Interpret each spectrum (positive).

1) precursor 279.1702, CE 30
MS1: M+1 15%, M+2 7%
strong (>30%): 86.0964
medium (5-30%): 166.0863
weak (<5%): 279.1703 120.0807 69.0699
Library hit: H-Leu-Phe-OH; C15H22N2O3; [M+H]+; CC(C)CC(N)C(=O)NC(Cc1ccccc1)C(=O)O. A positional isomer or stereoisomer could give the same spectrum. Retention 154 s.
Assigned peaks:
69.0699 C5H9+
86.0964 C5H12N+
120.0807 C8H10N+
166.0863 C9H12NO2+
279.1703 C15H23N2O3+ precursor

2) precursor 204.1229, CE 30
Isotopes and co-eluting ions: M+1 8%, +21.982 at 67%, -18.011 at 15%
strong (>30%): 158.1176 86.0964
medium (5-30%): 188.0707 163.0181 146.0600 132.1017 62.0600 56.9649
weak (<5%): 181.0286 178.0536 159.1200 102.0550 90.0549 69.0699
Composition C9H18NO4+; not identified further. Class: Carboxylic acids and derivatives. (p = 1.00). Retention 154 s.
Assigned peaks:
62.0600 C2H8NO+
69.0699 C5H9+
86.0964 C5H12N+
132.1017 C6H14NO2+
158.1176 C8H16NO2+

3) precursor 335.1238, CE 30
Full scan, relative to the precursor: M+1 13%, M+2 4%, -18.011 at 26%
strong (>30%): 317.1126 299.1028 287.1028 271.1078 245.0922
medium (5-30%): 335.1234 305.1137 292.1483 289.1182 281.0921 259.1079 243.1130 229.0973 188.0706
Tentative composition C16H19N2O6+. (p = 0.56). Retention 156 s.
Assigned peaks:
188.0706 C11H10NO2+
229.0973 C13H13N2O2+
243.1130 C14H15N2O2+
245.0922 C13H13N2O3+
259.1079 C14H15N2O3+
271.1078 C15H15N2O3+
281.0921 C16H13N2O3+
287.1028 C15H15N2O4+
289.1182 C15H17N2O4+
299.1028 C16H15N2O4+
305.1137 C15H17N2O5+
317.1126 C16H17N2O5+
335.1234 C16H19N2O6+ precursor

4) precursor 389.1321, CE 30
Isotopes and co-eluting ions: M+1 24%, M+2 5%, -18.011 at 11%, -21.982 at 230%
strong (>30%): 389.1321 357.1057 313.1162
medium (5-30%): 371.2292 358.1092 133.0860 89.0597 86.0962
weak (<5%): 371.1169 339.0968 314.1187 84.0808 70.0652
Likely formula C17H22N2O7 ([M+Na]+, ion C17H22N2NaO7+). This ion alone may not settle the call. (p = 0.92). Retention 156 s.
Assigned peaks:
70.0652 C4H8N+
84.0808 C5H10N+
86.0962 C5H12N+
89.0597 C4H9O2+
133.0860 C6H13O3+
313.1162 C15H18N2NaO4+
357.1057 C16H18N2NaO6+
389.1321 C17H22N2NaO7+ precursor

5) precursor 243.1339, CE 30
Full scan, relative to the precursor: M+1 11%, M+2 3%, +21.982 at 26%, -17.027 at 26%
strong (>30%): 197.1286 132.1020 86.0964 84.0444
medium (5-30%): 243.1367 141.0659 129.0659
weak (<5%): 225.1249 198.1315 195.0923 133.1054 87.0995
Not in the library, but it fragments like Pyroglutamylvaline (CC(C)C(NC(=O)C1CCC(=O)N1)C(=O)O) offset by +14.0157 = +CH2. (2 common, 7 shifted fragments) Likely C11H18N2O4, observed as [M+H]+. Most simply one more CH2 (methylated form or homolog), position undetermined. The scaffold is a hypothesis. Retention 157 s.
Assigned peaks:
84.0444 C4H6NO+
86.0964 C5H12N+
129.0659 C5H9N2O2+
132.1020 C6H14NO2+
197.1286 C10H17N2O2+
243.1367 C11H19N2O4+ precursor

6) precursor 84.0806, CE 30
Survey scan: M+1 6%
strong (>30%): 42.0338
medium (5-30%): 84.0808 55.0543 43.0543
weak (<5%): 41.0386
Composition C5H10N+; not identified further. Class: Organonitrogen compounds. May be an in-source fragment. (p = 0.99). Retention 157 s.
Assigned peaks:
41.0386 C3H5+
42.0338 C2H4N+
43.0543 C3H7+
55.0543 C4H7+
84.0808 C5H10N+ precursor

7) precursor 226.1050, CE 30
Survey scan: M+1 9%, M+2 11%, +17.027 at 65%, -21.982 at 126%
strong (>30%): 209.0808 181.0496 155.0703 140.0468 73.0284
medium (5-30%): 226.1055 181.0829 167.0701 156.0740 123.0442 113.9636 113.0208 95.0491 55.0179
Likely formula C9H17NO4 ([M+Na]+, ion C9H17NNaO4+). Class: Carboxylic acids and derivatives. This ion alone may not settle the call. (p = 0.92). Retention 158 s.
Assigned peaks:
55.0179 C3H3O+
73.0284 C3H5O2+
95.0491 C6H7O+
113.0208 C3H6NaO3+
123.0442 C7H7O2+
155.0703 C8H11O3+
167.0701 C9H11O3+
181.0829 C8H14NaO3+
226.1055 C9H17NNaO4+ precursor

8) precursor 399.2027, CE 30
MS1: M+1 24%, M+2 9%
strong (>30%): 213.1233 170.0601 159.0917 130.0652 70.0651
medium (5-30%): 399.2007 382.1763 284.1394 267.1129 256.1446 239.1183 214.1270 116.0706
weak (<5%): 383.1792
Composition C21H27N4O4+; not identified further. Class: Polypeptides. (p = 0.99). Retention 159 s.
Assigned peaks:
70.0651 C4H8N+
116.0706 C5H10NO2+
130.0652 C9H8N+
159.0917 C10H11N2+
170.0601 C11H8NO+
213.1233 C10H17N2O3+
239.1183 C15H15N2O+
256.1446 C15H18N3O+
267.1129 C16H15N2O2+
284.1394 C16H18N3O2+
382.1763 C21H24N3O4+
399.2007 C21H27N4O4+ precursor

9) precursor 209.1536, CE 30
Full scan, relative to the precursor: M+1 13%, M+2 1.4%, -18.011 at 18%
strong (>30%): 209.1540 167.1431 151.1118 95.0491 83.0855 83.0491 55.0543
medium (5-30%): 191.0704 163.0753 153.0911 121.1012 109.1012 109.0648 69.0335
Composition C13H21O2+; not identified further. (p = 1.00). Retention 159 s.
Assigned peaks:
55.0543 C4H7+
69.0335 C4H5O+
83.0491 C5H7O+
83.0855 C6H11+
95.0491 C6H7O+
109.0648 C7H9O+
109.1012 C8H13+
121.1012 C9H13+
151.1118 C10H15O+
153.0911 C9H13O2+
167.1431 C11H19O+
209.1540 C13H21O2+ precursor

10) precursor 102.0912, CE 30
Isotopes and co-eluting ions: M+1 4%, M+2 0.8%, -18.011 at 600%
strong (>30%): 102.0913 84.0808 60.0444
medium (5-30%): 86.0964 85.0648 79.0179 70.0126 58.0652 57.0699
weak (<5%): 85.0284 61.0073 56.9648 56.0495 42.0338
Composition C5H12NO+; not identified further. (p = 0.98). Retention 160 s.
Assigned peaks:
42.0338 C2H4N+
56.0495 C3H6N+
57.0699 C4H9+
58.0652 C3H8N+
60.0444 C2H6NO+
84.0808 C5H10N+
85.0648 C5H9O+
102.0913 C5H12NO+ precursor

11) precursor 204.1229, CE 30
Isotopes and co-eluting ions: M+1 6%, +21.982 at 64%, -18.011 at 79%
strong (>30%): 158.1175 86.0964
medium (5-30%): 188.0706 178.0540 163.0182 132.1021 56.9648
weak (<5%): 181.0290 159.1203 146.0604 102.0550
Composition C9H18NO4+; not identified further. Class: Carboxylic acids and derivatives. (p = 1.00). Retention 161 s.
Assigned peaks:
86.0964 C5H12N+
132.1021 C6H14NO2+
158.1175 C8H16NO2+

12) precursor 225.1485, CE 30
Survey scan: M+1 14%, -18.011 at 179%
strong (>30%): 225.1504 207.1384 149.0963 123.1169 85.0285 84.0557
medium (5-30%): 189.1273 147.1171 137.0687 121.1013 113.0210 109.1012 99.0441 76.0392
No confident match or formula. Retention 163 s.

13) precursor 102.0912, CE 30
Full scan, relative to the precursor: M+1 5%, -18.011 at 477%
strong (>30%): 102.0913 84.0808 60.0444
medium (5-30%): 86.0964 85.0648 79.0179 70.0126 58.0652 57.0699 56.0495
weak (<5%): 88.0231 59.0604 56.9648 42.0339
Composition C5H12NO+; not identified further. (p = 0.98). Retention 167 s.
Assigned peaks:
42.0339 C2H4N+
56.0495 C3H6N+
57.0699 C4H9+
58.0652 C3H8N+
60.0444 C2H6NO+
84.0808 C5H10N+
85.0648 C5H9O+
102.0913 C5H12NO+ precursor

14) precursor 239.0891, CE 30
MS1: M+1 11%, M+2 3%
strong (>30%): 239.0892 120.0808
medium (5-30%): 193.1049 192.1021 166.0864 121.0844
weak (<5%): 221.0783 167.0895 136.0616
No annotation. Retention 169 s.

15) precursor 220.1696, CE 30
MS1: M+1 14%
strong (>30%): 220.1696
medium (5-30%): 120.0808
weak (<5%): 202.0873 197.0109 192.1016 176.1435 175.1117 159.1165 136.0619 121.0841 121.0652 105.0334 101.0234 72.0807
Composition C14H22NO+; not identified further. (p = 0.93). Retention 169 s.
Assigned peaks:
105.0334 C7H5O+
120.0808 C8H10N+
121.0652 C8H9O+
175.1117 C12H15O+
176.1435 C12H18N+
220.1696 C14H22NO+ precursor

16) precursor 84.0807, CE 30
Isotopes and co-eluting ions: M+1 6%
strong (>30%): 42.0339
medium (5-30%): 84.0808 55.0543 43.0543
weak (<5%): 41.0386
Composition C5H10N+; not identified further. Class: Organonitrogen compounds. (p = 0.99). Retention 169 s.
Assigned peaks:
42.0339 C2H4N+
43.0543 C3H7+
55.0543 C4H7+
84.0808 C5H10N+ precursor

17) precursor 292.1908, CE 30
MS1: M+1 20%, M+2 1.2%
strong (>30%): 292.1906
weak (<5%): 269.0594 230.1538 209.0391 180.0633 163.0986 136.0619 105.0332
No annotation. Retention 171 s.

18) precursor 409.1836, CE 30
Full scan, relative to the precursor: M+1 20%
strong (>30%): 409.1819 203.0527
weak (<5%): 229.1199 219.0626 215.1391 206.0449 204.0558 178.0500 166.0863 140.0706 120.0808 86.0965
Likely formula C19H30O8 ([M+Na]+, ion C19H30NaO8+). (p = 0.97). Retention 171 s.
Assigned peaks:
203.0527 C6H12NaO6+
219.0626 C10H12NaO4+
229.1199 C13H18NaO2+
409.1819 C19H30NaO8+ precursor

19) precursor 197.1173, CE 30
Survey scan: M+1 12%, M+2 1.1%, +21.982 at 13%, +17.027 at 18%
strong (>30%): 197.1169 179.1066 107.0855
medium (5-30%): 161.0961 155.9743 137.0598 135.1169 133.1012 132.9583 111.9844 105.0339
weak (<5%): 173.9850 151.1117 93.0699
[M+H]+ of C11H16O3. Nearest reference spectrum Loliolide, CC1(C)CC(O)CC2(C)OC(=O)C=C12; the fit is partial, so an isomer is as likely. Retention 172 s.
Assigned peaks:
93.0699 C7H9+
107.0855 C8H11+
133.1012 C10H13+
135.1169 C10H15+
137.0598 C8H9O2+
151.1117 C10H15O+
161.0961 C11H13O+
179.1066 C11H15O2+
197.1169 C11H17O3+ precursor

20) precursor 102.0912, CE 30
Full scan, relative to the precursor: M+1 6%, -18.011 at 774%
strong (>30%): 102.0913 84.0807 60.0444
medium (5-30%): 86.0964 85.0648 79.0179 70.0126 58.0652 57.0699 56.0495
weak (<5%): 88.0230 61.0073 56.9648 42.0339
Composition C5H12NO+; not identified further. (p = 0.98). Retention 173 s.
Assigned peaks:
42.0339 C2H4N+
56.0495 C3H6N+
57.0699 C4H9+
58.0652 C3H8N+
60.0444 C2H6NO+
84.0807 C5H10N+
85.0648 C5H9O+
102.0913 C5H12NO+ precursor

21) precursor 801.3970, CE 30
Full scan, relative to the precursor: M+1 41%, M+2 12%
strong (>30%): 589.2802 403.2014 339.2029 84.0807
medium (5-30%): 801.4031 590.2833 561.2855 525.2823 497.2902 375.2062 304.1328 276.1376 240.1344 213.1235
No confident match or formula. Retention 173 s.

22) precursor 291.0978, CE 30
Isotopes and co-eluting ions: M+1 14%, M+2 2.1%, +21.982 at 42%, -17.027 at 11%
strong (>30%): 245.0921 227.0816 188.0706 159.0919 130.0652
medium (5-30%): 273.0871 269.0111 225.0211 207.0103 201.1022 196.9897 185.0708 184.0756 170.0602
Composition C14H15N2O5+; not identified further. Class: Carboxylic acids and derivatives. (p = 1.00). Retention 174 s.
Assigned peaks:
130.0652 C9H8N+
159.0919 C10H11N2+
170.0602 C11H8NO+
184.0756 C12H10NO+
185.0708 C11H9N2O+
188.0706 C11H10NO2+
201.1022 C12H13N2O+
227.0816 C13H11N2O2+
245.0921 C13H13N2O3+
273.0871 C14H13N2O4+

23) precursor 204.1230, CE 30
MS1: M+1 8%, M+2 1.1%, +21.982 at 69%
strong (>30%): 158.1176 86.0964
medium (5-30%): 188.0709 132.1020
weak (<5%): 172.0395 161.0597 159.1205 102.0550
Composition C9H18NO4+; not identified further. Class: Carboxylic acids and derivatives. (p = 1.00). Retention 174 s.
Assigned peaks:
86.0964 C5H12N+
132.1020 C6H14NO2+
158.1176 C8H16NO2+

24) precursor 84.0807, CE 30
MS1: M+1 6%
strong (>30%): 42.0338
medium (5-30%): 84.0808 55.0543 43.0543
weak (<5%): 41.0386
Composition C5H10N+; not identified further. Class: Organonitrogen compounds. (p = 0.99). Retention 176 s.
Assigned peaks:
42.0338 C2H4N+
43.0543 C3H7+
55.0543 C4H7+
84.0808 C5H10N+ precursor

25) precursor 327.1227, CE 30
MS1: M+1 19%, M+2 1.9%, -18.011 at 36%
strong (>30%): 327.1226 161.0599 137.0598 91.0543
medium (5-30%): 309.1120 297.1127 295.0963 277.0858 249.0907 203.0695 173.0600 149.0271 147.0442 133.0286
Composition C19H19O5+; not identified further. (p = 1.00). Retention 176 s.
Assigned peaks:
91.0543 C7H7+
133.0286 C8H5O2+
137.0598 C8H9O2+
147.0442 C9H7O2+
161.0599 C10H9O2+
173.0600 C11H9O2+
203.0695 C12H11O3+
249.0907 C17H13O2+
277.0858 C18H13O3+
295.0963 C18H15O4+
297.1127 C18H17O4+
309.1120 C19H17O4+
327.1226 C19H19O5+ precursor

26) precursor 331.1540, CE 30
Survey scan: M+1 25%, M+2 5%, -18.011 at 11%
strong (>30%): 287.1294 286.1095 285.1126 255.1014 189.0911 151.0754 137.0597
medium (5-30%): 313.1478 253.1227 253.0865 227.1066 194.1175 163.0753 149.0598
Likely formula C19H22O5 ([M+H]+, ion C19H23O5+). (p = 0.92). Retention 177 s.
Assigned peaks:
137.0597 C8H9O2+
149.0598 C9H9O2+
151.0754 C9H11O2+
163.0753 C10H11O2+
189.0911 C12H13O2+
227.1066 C15H15O2+
253.0865 C16H13O3+
253.1227 C17H17O2+
255.1014 C16H15O3+
285.1126 C17H17O4+

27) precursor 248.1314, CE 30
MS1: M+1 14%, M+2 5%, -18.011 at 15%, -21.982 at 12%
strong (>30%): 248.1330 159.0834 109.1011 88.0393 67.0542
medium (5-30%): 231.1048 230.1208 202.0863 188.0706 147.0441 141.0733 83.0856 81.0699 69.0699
Likely formula C11H21NO3S ([M+H]+, ion C11H22NO3S+). (p = 0.77). Retention 178 s.
Assigned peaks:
67.0542 C5H7+
69.0699 C5H9+
81.0699 C6H9+
83.0856 C6H11+
88.0393 C3H6NO2+
109.1011 C8H13+
141.0733 C8H13S+
159.0834 C8H15OS+
230.1208 C11H20NO2S+
231.1048 C11H19O3S+
248.1330 C11H22NO3S+ precursor

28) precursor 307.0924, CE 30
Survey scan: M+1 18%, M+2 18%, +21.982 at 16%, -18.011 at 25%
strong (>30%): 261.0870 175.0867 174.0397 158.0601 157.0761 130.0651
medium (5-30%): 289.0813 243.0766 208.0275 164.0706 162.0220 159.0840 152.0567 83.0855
Likely formula C14H14N2O6 ([M+H]+, ion C14H15N2O6+). (p = 0.93). Retention 178 s.
Assigned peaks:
83.0855 C6H11+
130.0651 C9H8N+
157.0761 C10H9N2+
158.0601 C10H8NO+
164.0706 C9H10NO2+
174.0397 C6H8NO5+
175.0867 C10H11N2O+
243.0766 C13H11N2O3+
261.0870 C13H13N2O4+
289.0813 C14H13N2O5+

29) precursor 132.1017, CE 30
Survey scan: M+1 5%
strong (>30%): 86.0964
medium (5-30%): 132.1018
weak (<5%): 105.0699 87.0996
Likely formula C6H13NO2 ([M+H]+, ion C6H14NO2+). Class: Carboxylic acids and derivatives. (p = 0.99). Retention 178 s.
Candidates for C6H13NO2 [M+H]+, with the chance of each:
2-(propylamino)propanoic acid, CCCNC(C)C(=O)O (0.07)
Leucine, CC(C)CC(N)C(=O)O (0.07)
none of these (0.86)
Assigned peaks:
86.0964 C5H12N+
132.1018 C6H14NO2+ precursor

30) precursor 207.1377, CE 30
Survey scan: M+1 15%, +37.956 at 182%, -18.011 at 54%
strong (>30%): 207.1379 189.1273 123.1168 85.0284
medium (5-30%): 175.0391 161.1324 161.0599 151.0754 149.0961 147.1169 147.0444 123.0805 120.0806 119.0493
Level 4: C13H19O2+. Retention 178 s.
Assigned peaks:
85.0284 C4H5O2+
119.0493 C8H7O+
123.0805 C8H11O+
123.1168 C9H15+
147.1169 C11H15+
149.0961 C10H13O+
151.0754 C9H11O2+
161.1324 C12H17+
189.1273 C13H17O+
207.1379 C13H19O2+ precursor

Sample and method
Sample origin: Medicago sativa (alfalfa silage)
Instrument: Thermo Orbitrap Exploris 120
Material: alfalfa silage
Method: positive mode
Treatment: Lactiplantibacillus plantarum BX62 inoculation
This injection: factor: BX62 inoculation; chromatography: Reversed phase; Phenomenex Kinetex HILIC (50 x 2.1 mm, 2.6 μm); sample source: BX62 Silage
Study: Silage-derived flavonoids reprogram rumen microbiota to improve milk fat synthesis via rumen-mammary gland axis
